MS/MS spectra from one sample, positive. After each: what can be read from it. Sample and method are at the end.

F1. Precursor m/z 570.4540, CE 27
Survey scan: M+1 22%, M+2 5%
89.0592 839 C4H9O2+
97.0278 48 C5H5O2+
133.0851 999 C6H13O3+
153.0534 64 C8H9O3+
177.1110 291 C8H17O4+
221.1370 80 C10H21O5+
239.2351 67 C16H31O+
283.1726 48 C12H27O7+
371.2247 290 C16H35O9+ (C13H29N lost)
563.3878 41
Call: C29H64NO9+; most likely C29H60O9 as [M+NH4]+. No structure assigned. Class: Organooxygen compounds. (p = 0.93). Eluted at 328 s.
Ranked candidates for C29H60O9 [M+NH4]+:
- CCCCCCCCCCCC(C)OCCOCCOCCOCCOCCOCCOCCOCCO (26%)
- CCCCCCCCCCCCCOCCOCCOCCOCCOCCOCCOCCOCCO (14%)
- CCCCCCCCCCC(CC)OCCOCCOCCOCCOCCOCCOCCOCCO (in silico) (4%)
- CCCCCCC(CCCCCC)OCCOCCOCCOCCOCCOCCOCCOCCO (in silico) (3%)
- none of these (53%)

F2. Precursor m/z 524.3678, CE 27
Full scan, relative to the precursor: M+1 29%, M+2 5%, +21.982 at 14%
104.1064 344 C5H14NO+
184.0721 999 C5H15NO4P+
506.3570 84 C26H53NO6P+ (H2O lost)
524.3675 135 C26H55NO7P+ (precursor)
Call: [M+H]+ of LPC 18:0, C26H54NO7P; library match, given at the level the spectrum supports. Belongs to lysophosphatidylcholine. Eluted at 328 s.

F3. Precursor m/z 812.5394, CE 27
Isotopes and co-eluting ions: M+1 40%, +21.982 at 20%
184.0721 999 C5H15NO4P+
Call: The ion is C44H79NO10P+. Class: Glycerophospholipids. (p = 0.97). Eluted at 330 s.

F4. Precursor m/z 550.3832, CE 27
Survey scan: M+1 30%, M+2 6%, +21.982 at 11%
104.1064 320 C5H14NO+
184.0721 999 C5H15NO4P+
532.3727 76 C28H55NO6P+ (H2O lost)
550.3829 139 C28H57NO7P+ (precursor)
Call: Lipid LPC 20:1 (C28H56NO7P, [M+H]+); chains and positions are not fixed. (p = 0.94). Eluted at 331 s.

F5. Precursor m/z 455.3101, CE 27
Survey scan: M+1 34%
81.0694 51 C6H9+
85.0279 93 C4H5O2+
395.2892 999 C25H40NaO2+ (C2H4O2 lost)
455.3100 745 C27H44NaO4+ (precursor)
Call: C27H44NaO4+; most likely C27H44O4 as [M+Na]+. No structure assigned. (p = 0.96). Eluted at 331 s.

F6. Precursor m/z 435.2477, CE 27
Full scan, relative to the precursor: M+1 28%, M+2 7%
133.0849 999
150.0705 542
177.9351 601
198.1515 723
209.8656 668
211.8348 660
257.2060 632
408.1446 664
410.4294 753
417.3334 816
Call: Not annotated. Eluted at 332 s.

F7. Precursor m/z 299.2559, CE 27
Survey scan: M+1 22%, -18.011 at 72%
81.0693 999 C6H9+
83.0850 482 C6H11+
85.1007 357 C6H13+
95.0849 998 C7H11+
97.1007 604 C7H13+
109.1005 627 C8H13+ (C10H22O3 lost)
111.1162 336 C8H15+ (C10H20O3 lost)
119.0847 441 C9H11+ (C9H24O3 lost)
120.8316 267
121.1001 341 C9H13+ (C9H22O3 lost)
151.1201 306
163.1468 336 C12H19+ (C6H16O3 lost)
263.2348 319 C18H31O+ (2 H2O lost)
Call: The ion is C18H35O3+. (p = 1.00). Eluted at 333 s.

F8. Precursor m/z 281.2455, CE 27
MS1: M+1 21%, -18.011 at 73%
81.0694 521 C6H9+
82.9444 261
83.0851 273 C6H11+ (C12H22O2 lost)
85.1006 159 C6H13+ (C12H20O2 lost)
93.0694 145 C7H9+ (C11H24O2 lost)
95.0851 999 C7H11+ (C11H22O2 lost)
97.1005 205 C7H13+ (C11H20O2 lost)
107.0848 80 C8H11+ (C10H22O2 lost)
109.1006 520 C8H13+ (C10H20O2 lost)
111.1162 80 C8H15+ (C10H18O2 lost)
119.0847 128 C9H11+ (C9H22O2 lost)
121.1004 120 C9H13+ (C9H20O2 lost)
123.1160 142 C9H15+ (C9H18O2 lost)
133.1003 142 C10H13+ (C8H20O2 lost)
135.1159 90 C10H15+ (C8H18O2 lost)
147.1158 122 C11H15+ (C7H18O2 lost)
148.8379 92
148.8466 111
149.1315 94 C11H17+ (C7H16O2 lost)
151.1107 96 C10H15O+ (C8H18O lost)
155.1416 77 C10H19O+ (C8H14O lost)
245.2248 128 C18H29+ (2 H2O lost)
Call: The ion is C18H33O2+. (p = 1.00). Eluted at 334 s.

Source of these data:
Organism: Helicoverpa armigera
MS platform: Thermo Fusion Tribrid Orbitrap
Sample: time: late response (48 h); method: positive mode; material: whole larvae; treatment: artificial diet with rCanPI-7 protease inhibitor; medium: artificial diet; chromatography: Reversed phase; ACQUITY UPLC HSS T3 (100 x 2.1mm,1.8um)
Project: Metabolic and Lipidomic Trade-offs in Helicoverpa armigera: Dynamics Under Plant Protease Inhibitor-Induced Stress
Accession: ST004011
